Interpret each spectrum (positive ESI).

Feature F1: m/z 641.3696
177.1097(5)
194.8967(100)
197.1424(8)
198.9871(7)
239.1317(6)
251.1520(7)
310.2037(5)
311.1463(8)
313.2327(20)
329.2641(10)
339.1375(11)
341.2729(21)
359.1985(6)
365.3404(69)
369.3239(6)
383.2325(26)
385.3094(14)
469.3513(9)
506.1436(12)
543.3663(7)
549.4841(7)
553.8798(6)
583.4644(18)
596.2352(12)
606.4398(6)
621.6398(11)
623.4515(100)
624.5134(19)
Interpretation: Unassigned. It comes off at 44.7 min.

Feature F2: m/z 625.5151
91.0538(68) [C7H7+]
93.0695(61) [C7H9+]
95.0851(100) [C7H11+]
97.1007(38) [C7H13+]
105.0694(48) [C8H9+]
107.0849(31) [C8H11+]
109.1007(70) [C8H13+]
111.1162(17) [C8H15+]
117.0691(34) [C9H9+]
119.0850(52) [C9H11+]
121.1005(45) [C9H13+]
123.1162(23) [C9H15+]
129.0693(16) [C10H9+]
131.0847(49) [C10H11+]
133.1003(39) [C10H13+]
135.1160(33) [C10H15+]
143.0855(14) [C11H11+]
145.0999(31) [C11H13+]
147.1163(21) [C11H15+]
159.1156(16) [C12H15+]
161.1315(18) [C12H17+]
171.1157(17) [C13H15+]
173.1306(14) [C13H17+]
203.1779(30) [C15H23+]
265.2489(14)
339.2871(93) [C21H39O3+]
341.3034(64) [C21H41O3+]
625.5153(98) [precursor]
Interpretation: Ion C41H69O4+, likely [M+H-H2O]+ of C41H70O5; structure open. Likely class: Glycerolipids. Estimated probability 0.97. It comes off at 44.9 min.

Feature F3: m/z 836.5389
91.0536(8) [C7H7+]
93.0696(8) [C7H9+]
95.0851(15) [C7H11+]
105.0695(6) [C8H9+]
107.0847(8) [C8H11+]
109.1005(9) [C8H13+]
117.0694(8) [C9H9+]
119.0845(7) [C9H11+]
121.1004(7) [C9H13+]
131.0848(8) [C10H11+]
133.1002(5) [C10H13+]
135.1162(7) [C10H15+]
145.1002(7) [C11H13+]
147.1160(5) [C11H15+]
149.1317(4) [C11H17+]
155.0085(4)
159.1162(5) [C12H15+]
184.0722(30)
201.1617(4) [C15H21+]
265.2507(14) [C18H33O+]
339.2862(16) [C21H39O3+]
387.2865(6) [C25H39O3+]
651.5299(100)
Interpretation: Lipid: PS 40:6 (C46H78NO10P, [M+H]+). It comes off at 45.1 min.

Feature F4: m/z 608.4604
104.1066(55) [C5H14NO+]
184.0722(100) [C5H15NO4P+]
590.4514(11) [C32H65NO6P+ (H2O lost)]
608.4617(20) [precursor]
Interpretation: LPC 24:0, C32H66NO7P, [M+H]+; lysophosphatidylcholine by its class-specific fragments. The spectrum gives chain length, not branching or attachment site. It comes off at 46.1 min.

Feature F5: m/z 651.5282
91.0538(75) [C7H7+]
93.0694(56) [C7H9+]
95.0851(100) [C7H11+]
97.1007(26) [C7H13+]
105.0693(50) [C8H9+]
107.0849(25) [C8H11+]
109.1006(57) [C8H13+]
111.1162(15) [C8H15+]
117.0692(56) [C9H9+]
119.0849(56) [C9H11+]
121.1004(22) [C9H13+]
123.1160(28) [C9H15+]
129.0691(25) [C10H9+]
131.0848(64) [C10H11+]
133.1003(31) [C10H13+]
137.1316(10) [C10H17+]
143.0847(22) [C11H11+]
145.1002(39) [C11H13+]
147.1159(13) [C11H15+]
157.1003(16) [C12H13+]
159.1158(21) [C12H15+]
161.1315(10) [C12H17+]
171.1155(12) [C13H15+]
173.1311(12) [C13H17+]
184.0722(16) [C9H12O4+•]
201.1624(12) [C15H21+]
341.3031(17) [C21H41O3+]
651.5300(72) [precursor]
Interpretation: Ion C43H71O4+, likely [M+H-H2O]+ of C43H72O5; structure open. Likely class: Glycerolipids. Estimated probability 0.95. It comes off at 48.1 min.

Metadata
Organism: Mus musculus
Preparation in this study: Modified Folch chloroform-methanol-water extraction; lipid layer in methanol; nanoUPLC HSS T3 column, 90 min gradient; Velos Orbitrap, HCD and CID, positive mode.
Material: lung
Strain: C57BL/6J
Method: LC-MS/MS lipidomics, HSS T3 column, Velos Orbitrap, positive mode
Dataset: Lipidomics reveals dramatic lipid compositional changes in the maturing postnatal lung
